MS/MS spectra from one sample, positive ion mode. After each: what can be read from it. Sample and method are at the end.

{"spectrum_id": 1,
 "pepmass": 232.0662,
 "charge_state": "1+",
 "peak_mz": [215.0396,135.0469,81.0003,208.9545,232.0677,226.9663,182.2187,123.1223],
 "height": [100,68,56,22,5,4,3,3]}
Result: C6H18NO4S2+; most likely C6H14O4S2 as [M+NH4]+. No structure assigned. Confidence 0.98. RT 2.4 min.
Annotated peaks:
- 81.0003 CH5O2S+
- 135.0469 C5H11O2S+ (loss of CH7NO2S)
- 215.0396 C6H15O4S2+ (loss of NH3)
- 232.0677 precursor
Possible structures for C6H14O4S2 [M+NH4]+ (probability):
- 1,4-bis(methylsulfonyl)butane, CS(=O)(=O)CCCCS(C)(=O)=O 0.19
- 2,3-bis(methylsulfonyl)butane, CC(C(C)S(C)(=O)=O)S(C)(=O)=O 0.11
- other 0.70

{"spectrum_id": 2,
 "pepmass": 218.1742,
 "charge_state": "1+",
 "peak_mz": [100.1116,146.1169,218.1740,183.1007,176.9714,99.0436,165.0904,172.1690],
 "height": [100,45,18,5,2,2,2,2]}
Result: C11H24NO3+; most likely C11H23NO3 as [M+H]+. No structure assigned. Confidence 0.95. RT 2.9 min.
Annotated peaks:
- 100.1116 C6H14N+
- 146.1169 C7H16NO2+ (loss of C4H8O)
- 218.1740 precursor

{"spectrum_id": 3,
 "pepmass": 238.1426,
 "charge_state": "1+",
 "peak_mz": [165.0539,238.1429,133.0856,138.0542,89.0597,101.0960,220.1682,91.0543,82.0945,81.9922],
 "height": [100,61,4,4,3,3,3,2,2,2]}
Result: Ion formula C13H20NO3+; adduct and structure open. Confidence 0.91. RT 3.0 min.
Annotated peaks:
- 165.0539 C9H9O3+ (loss of C4H11N)
- 238.1429 precursor

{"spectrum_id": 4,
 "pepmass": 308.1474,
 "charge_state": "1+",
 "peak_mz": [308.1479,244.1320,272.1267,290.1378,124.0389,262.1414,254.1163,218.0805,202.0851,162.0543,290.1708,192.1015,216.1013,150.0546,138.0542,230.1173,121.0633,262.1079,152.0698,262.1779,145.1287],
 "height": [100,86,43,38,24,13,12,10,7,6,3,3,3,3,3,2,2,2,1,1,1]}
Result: C16H22NO5+; most likely C16H21NO5 as [M+H]+. No structure assigned. Confidence 0.89. RT 3.1 min.
Annotated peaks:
- 124.0389 C6H6NO2+
- 162.0543 C9H8NO2+
- 202.0851 C12H12NO2+
- 218.0805 C12H12NO3+ (loss of C4H10O2)
- 244.1320 C15H18NO2+ (loss of CH2O2 + H2O)
- 254.1163 C16H16NO2+ (loss of 3 H2O)
- 272.1267 C16H18NO3+ (loss of 2 H2O)
- 290.1378 C16H20NO4+ (loss of H2O)
- 308.1479 precursor

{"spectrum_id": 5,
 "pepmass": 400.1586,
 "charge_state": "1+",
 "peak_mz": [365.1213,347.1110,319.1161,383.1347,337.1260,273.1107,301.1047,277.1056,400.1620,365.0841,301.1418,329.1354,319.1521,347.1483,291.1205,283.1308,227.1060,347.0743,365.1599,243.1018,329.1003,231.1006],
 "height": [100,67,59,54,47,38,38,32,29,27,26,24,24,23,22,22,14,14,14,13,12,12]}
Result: C18H26NO9+; most likely C18H22O9 as [M+NH4]+. No structure assigned. Confidence 0.96. RT 3.2 min.
Annotated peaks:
- 227.1060 C15H15O2+
- 231.1006 C14H15O3+
- 273.1107 C16H17O4+
- 277.1056 C15H17O5+
- 291.1205 C16H19O5+
- 301.1047 C17H17O5+ (loss of CH9NO4)
- 319.1161 C17H19O6+ (loss of CH7NO3)
- 329.1003 C18H17O6+ (loss of H9NO3)
- 337.1260 C17H21O7+ (loss of CH5NO2)
- 347.1110 C18H19O7+ (loss of 2 H2O + NH3)
- 365.1213 C18H21O8+ (loss of H2O + NH3)
- 400.1620 precursor

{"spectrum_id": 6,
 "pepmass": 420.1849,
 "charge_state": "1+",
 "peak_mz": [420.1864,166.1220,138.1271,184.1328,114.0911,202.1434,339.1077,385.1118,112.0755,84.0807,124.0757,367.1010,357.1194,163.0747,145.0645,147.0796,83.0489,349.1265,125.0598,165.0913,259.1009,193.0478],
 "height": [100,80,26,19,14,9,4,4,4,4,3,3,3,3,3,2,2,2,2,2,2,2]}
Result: Tentative composition C18H30NO10+. Another ion of the same compound would help confirm this. Confidence 0.53. RT 3.3 min.
Annotated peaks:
- 84.0807 C5H10N+
- 112.0755 C6H10NO+
- 114.0911 C6H12NO+
- 124.0757 C7H10NO+
- 138.1271 C9H16N+
- 166.1220 C10H16NO+
- 184.1328 C10H18NO2+
- 202.1434 C10H20NO3+
- 420.1864 precursor

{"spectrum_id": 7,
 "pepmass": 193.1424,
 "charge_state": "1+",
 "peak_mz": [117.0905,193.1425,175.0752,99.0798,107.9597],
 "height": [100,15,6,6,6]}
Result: C9H21O4+; most likely C9H20O4 as [M+H]+. No structure assigned. Class: Organooxygen compounds. Confidence 0.97. RT 3.4 min.
Annotated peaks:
- 99.0798 C6H11O+ (loss of C3H10O3)
- 117.0905 C6H13O2+ (loss of C3H8O2)
- 193.1425 precursor

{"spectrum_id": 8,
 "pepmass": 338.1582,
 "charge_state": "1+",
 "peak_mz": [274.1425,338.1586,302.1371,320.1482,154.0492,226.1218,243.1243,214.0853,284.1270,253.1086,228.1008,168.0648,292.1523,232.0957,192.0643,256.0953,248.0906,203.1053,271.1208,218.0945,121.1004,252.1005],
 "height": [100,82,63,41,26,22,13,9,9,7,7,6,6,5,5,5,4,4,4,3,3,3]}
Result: C17H24NO6+; most likely C17H23NO6 as [M+H]+. No structure assigned. Confidence 0.98. RT 3.5 min.
Annotated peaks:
- 154.0492 C7H8NO3+
- 168.0648 C8H10NO3+
- 192.0643 C10H10NO3+
- 226.1218 C15H16NO+
- 228.1008 C14H14NO2+
- 232.0957 C13H14NO3+
- 243.1243 C15H17NO2+•
- 248.0906 C13H14NO4+ (loss of C4H10O2)
- 256.0953 C15H14NO3+ (loss of C2H10O3)
- 274.1425 C16H20NO3+ (loss of CH2O2 + H2O)
- 284.1270 C17H18NO3+ (loss of 3 H2O)
- 292.1523 C16H22NO4+ (loss of CH2O2)
- 302.1371 C17H20NO4+ (loss of 2 H2O)
- 320.1482 C17H22NO5+ (loss of H2O)
- 338.1586 precursor

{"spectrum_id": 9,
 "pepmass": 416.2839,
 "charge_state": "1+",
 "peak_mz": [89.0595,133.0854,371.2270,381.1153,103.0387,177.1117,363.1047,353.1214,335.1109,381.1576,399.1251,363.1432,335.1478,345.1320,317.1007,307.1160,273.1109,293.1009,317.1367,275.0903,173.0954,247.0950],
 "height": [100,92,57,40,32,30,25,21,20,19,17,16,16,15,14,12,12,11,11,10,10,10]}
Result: C18H42NO9+; most likely C18H38O9 as [M+NH4]+. No structure assigned. Class: Organooxygen compounds. Confidence 0.92. RT 3.6 min.
Annotated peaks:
- 89.0595 C4H9O2+
- 103.0387 C4H7O3+
- 133.0854 C6H13O3+
- 173.0954 C12H13O+
- 177.1117 C8H17O4+
- 371.2270 C16H35O9+ (loss of C2H7N)

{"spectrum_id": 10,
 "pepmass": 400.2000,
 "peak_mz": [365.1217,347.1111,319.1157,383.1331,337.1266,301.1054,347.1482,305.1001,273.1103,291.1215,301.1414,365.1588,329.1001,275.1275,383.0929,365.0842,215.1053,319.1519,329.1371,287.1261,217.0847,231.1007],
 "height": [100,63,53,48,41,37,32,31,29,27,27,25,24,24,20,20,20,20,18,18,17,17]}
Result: Unknown. RT 3.6 min.

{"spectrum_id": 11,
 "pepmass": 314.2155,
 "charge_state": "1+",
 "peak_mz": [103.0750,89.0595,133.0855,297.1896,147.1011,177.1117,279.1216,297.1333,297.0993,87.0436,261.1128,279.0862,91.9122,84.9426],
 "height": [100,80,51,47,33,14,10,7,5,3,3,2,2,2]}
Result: C13H32NO7+; most likely C13H28O7 as [M+NH4]+. No structure assigned. Confidence 0.98. RT 3.6 min.
Annotated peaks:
- 89.0595 C4H9O2+
- 103.0750 C5H11O2+
- 133.0855 C6H13O3+
- 147.1011 C7H15O3+
- 297.1896 C13H29O7+ (loss of NH3)
Possible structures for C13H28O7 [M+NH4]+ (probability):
- hexaethylene glycol monomethyl ether, COCCOCCOCCOCCOCCOCCO 0.46
- other 0.54

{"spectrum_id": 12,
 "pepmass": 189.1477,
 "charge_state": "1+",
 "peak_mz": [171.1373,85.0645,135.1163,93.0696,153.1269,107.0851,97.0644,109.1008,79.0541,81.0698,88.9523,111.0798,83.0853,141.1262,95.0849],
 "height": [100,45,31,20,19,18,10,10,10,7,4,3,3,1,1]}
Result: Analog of gamma-Decalactone (CCCCCCC1CCC(=O)O1); mass difference +18.0106, +H2O. That gives C10H21O3+. The scaffold is a hypothesis. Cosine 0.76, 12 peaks. RT 3.7 min.
Annotated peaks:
- 79.0541 C6H7+
- 81.0698 C6H9+
- 83.0853 C6H11+
- 85.0645 C5H9O+
- 93.0696 C7H9+ (loss of C3H12O3)
- 95.0849 C7H11+ (loss of C3H10O3)
- 97.0644 C6H9O+ (loss of C4H12O2)
- 107.0851 C8H11+ (loss of C2H10O3)
- 109.1008 C8H13+ (loss of C2H8O3)
- 111.0798 C7H11O+ (loss of C3H10O2)
- 135.1163 C10H15+ (loss of 3 H2O)
- 153.1269 C10H17O+ (loss of 2 H2O)
- 171.1373 C10H19O2+ (loss of H2O)

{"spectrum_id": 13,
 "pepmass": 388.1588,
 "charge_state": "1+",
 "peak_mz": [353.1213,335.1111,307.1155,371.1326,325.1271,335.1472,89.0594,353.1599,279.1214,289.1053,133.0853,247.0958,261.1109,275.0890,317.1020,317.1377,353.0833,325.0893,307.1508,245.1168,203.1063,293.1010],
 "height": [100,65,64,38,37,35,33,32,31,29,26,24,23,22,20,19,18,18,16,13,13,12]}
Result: C17H26NO9+; most likely C17H22O9 as [M+NH4]+. No structure assigned. Class: Prenol lipids. Confidence 0.94. RT 3.7 min.
Annotated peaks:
- 89.0594 C4H9O2+
- 133.0853 C6H13O3+
- 203.1063 C13H15O2+
- 245.1168 C15H17O3+
- 247.0958 C14H15O4+
- 261.1109 C15H17O4+
- 275.0890 C15H15O5+
- 279.1214 C15H19O5+
- 289.1053 C16H17O5+ (loss of CH9NO4)
- 293.1010 C15H17O6+ (loss of C2H9NO3)
- 307.1155 C16H19O6+ (loss of CH7NO3)
- 317.1020 C17H17O6+ (loss of H9NO3)
- 325.0893 C15H17O8+ (loss of C2H9NO)
- 325.1271 C16H21O7+ (loss of CH5NO2)
- 335.1111 C17H19O7+ (loss of 2 H2O + NH3)
- 353.1213 C17H21O8+ (loss of H2O + NH3)
- 371.1326 C17H23O9+ (loss of NH3)

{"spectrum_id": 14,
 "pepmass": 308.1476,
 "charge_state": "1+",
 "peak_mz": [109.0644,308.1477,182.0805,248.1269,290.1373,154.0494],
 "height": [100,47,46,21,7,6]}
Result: C16H22NO5+; most likely C16H21NO5 as [M+H]+. No structure assigned. Confidence 0.87. RT 3.8 min.
Annotated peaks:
- 109.0644 C7H9O+
- 154.0494 C7H8NO3+
- 182.0805 C9H12NO3+
- 248.1269 C14H18NO3+ (loss of C2H4O2)
- 290.1373 C16H20NO4+ (loss of H2O)
- 308.1477 precursor

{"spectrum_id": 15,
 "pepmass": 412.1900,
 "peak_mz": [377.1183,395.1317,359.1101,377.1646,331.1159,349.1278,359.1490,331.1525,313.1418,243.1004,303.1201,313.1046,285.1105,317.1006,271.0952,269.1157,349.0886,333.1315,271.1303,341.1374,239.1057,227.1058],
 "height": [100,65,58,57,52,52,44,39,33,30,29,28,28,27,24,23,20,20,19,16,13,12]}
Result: Unassigned. RT 3.8 min.

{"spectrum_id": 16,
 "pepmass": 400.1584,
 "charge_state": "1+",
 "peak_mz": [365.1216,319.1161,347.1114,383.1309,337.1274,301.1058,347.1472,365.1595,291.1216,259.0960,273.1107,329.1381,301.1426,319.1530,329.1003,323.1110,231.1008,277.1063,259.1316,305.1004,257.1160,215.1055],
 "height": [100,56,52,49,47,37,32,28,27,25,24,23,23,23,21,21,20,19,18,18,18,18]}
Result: C18H26NO9+; most likely C18H22O9 as [M+NH4]+. No structure assigned. Confidence 0.96. RT 3.8 min.
Annotated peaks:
- 215.1055 C14H15O2+
- 231.1008 C14H15O3+
- 257.1160 C16H17O3+
- 259.0960 C15H15O4+
- 259.1316 C16H19O3+
- 273.1107 C16H17O4+
- 277.1063 C15H17O5+
- 291.1216 C16H19O5+
- 301.1058 C17H17O5+ (loss of CH9NO4)
- 305.1004 C16H17O6+ (loss of C2H9NO3)
- 319.1161 C17H19O6+ (loss of CH7NO3)
- 323.1110 C16H19O7+ (loss of C2H7NO2)
- 329.1003 C18H17O6+ (loss of H9NO3)
- 337.1274 C17H21O7+ (loss of CH5NO2)
- 347.1114 C18H19O7+ (loss of 2 H2O + NH3)
- 365.1216 C18H21O8+ (loss of H2O + NH3)
- 383.1309 C18H23O9+ (loss of NH3)

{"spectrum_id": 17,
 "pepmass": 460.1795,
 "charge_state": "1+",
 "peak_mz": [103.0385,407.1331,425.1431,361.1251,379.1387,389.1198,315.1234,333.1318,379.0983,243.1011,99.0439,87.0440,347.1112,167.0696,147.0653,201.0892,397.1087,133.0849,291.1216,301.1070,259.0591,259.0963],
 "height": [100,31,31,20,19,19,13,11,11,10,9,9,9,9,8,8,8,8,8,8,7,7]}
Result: Ion formula C20H30NO11+; adduct and structure open. Confidence 0.91. RT 3.9 min.
Annotated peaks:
- 87.0440 C4H7O2+
- 99.0439 C5H7O2+
- 103.0385 C4H7O3+
- 133.0849 C6H13O3+
- 147.0653 C6H11O4+
- 167.0696 C9H11O3+
- 201.0892 C13H13O2+
- 243.1011 C15H15O3+
- 291.1216 C16H19O5+
- 301.1070 C17H17O5+
- 333.1318 C18H21O6+
- 347.1112 C18H19O7+
- 361.1251 C19H21O7+ (loss of CH9NO4)
- 379.1387 C19H23O8+ (loss of CH7NO3)
- 389.1198 C20H21O8+ (loss of H9NO3)
- 407.1331 C20H23O9+ (loss of 2 H2O + NH3)
- 425.1431 C20H25O10+ (loss of H2O + NH3)
Possible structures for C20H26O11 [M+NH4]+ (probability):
- Pasakbumin D, CC1=CC(=O)C(O)C2(C)C1CC1OC(=O)C(O)C3(O)C(O)(CO)C(O)C4(O)OCC13C42 0.20
- other 0.80

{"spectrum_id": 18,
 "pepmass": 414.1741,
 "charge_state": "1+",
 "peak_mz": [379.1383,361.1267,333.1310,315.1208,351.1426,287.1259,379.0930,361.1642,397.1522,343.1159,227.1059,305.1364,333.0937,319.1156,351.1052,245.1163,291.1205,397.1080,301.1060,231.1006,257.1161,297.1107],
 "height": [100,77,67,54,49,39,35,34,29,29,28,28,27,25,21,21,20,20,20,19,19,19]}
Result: C19H28NO9+; most likely C19H24O9 as [M+NH4]+. No structure assigned. Confidence 0.95. RT 4.0 min.
Annotated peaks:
- 227.1059 C15H15O2+
- 231.1006 C14H15O3+
- 245.1163 C15H17O3+
- 257.1161 C16H17O3+
- 287.1259 C17H19O4+
- 291.1205 C16H19O5+
- 297.1107 C18H17O4+
- 301.1060 C17H17O5+
- 305.1364 C17H21O5+
- 315.1208 C18H19O5+ (loss of CH9NO4)
- 319.1156 C17H19O6+ (loss of C2H9NO3)
- 333.1310 C18H21O6+ (loss of CH7NO3)
- 343.1159 C19H19O6+ (loss of H9NO3)
- 351.1052 C17H19O8+ (loss of C2H9NO)
- 351.1426 C18H23O7+ (loss of CH5NO2)
- 361.1267 C19H21O7+ (loss of 2 H2O + NH3)
- 379.1383 C19H23O8+ (loss of H2O + NH3)

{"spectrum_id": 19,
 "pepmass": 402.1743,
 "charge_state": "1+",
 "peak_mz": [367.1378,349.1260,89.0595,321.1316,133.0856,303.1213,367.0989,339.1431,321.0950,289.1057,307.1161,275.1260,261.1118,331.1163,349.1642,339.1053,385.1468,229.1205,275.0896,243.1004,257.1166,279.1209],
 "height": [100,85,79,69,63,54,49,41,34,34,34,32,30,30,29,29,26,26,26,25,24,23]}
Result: C18H28NO9+; most likely C18H24O9 as [M+NH4]+. No structure assigned. Confidence 0.97. RT 4.0 min.
Annotated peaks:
- 89.0595 C4H9O2+
- 133.0856 C6H13O3+
- 229.1205 C15H17O2+
- 243.1004 C15H15O3+
- 257.1166 C16H17O3+
- 261.1118 C15H17O4+
- 275.0896 C15H15O5+
- 275.1260 C16H19O4+
- 279.1209 C15H19O5+
- 289.1057 C16H17O5+
- 303.1213 C17H19O5+ (loss of CH9NO4)
- 307.1161 C16H19O6+ (loss of C2H9NO3)
- 321.0950 C16H17O7+ (loss of C2H11NO2)
- 321.1316 C17H21O6+ (loss of CH7NO3)
- 331.1163 C18H19O6+ (loss of H9NO3)
- 339.1053 C16H19O8+ (loss of C2H9NO)
- 339.1431 C17H23O7+ (loss of CH5NO2)
- 349.1260 C18H21O7+ (loss of 2 H2O + NH3)
- 367.1378 C18H23O8+ (loss of H2O + NH3)
- 385.1468 C18H25O9+ (loss of NH3)

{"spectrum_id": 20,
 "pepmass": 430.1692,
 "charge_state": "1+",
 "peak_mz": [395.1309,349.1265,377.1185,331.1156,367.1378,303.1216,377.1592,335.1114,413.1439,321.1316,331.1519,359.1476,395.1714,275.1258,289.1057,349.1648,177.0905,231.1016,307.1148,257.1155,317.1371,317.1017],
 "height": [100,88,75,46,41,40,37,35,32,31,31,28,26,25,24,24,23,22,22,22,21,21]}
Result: C19H28NO10+; most likely C19H24O10 as [M+NH4]+. No structure assigned. Confidence 0.94. RT 4.1 min.
Annotated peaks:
- 177.0905 C11H13O2+
- 231.1016 C14H15O3+
- 257.1155 C16H17O3+
- 275.1258 C16H19O4+
- 289.1057 C16H17O5+
- 303.1216 C17H19O5+
- 317.1017 C17H17O6+
- 317.1371 C18H21O5+
- 321.1316 C17H21O6+
- 331.1156 C18H19O6+ (loss of CH9NO4)
- 335.1114 C17H19O7+ (loss of C2H9NO3)
- 349.1265 C18H21O7+ (loss of CH7NO3)
- 367.1378 C18H23O8+ (loss of CH5NO2)
- 395.1309 C19H23O9+ (loss of H2O + NH3)
- 413.1439 C19H25O10+ (loss of NH3)

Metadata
Source given for the study: environmental samples
Acquired on: Q Exactive
Material: soil dissolved organic matter
Setting: Amazon rain-forest soil
Extract: solid phase extraction (PPL), methanol
Method: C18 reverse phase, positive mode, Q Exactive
Dataset: Soil DOM
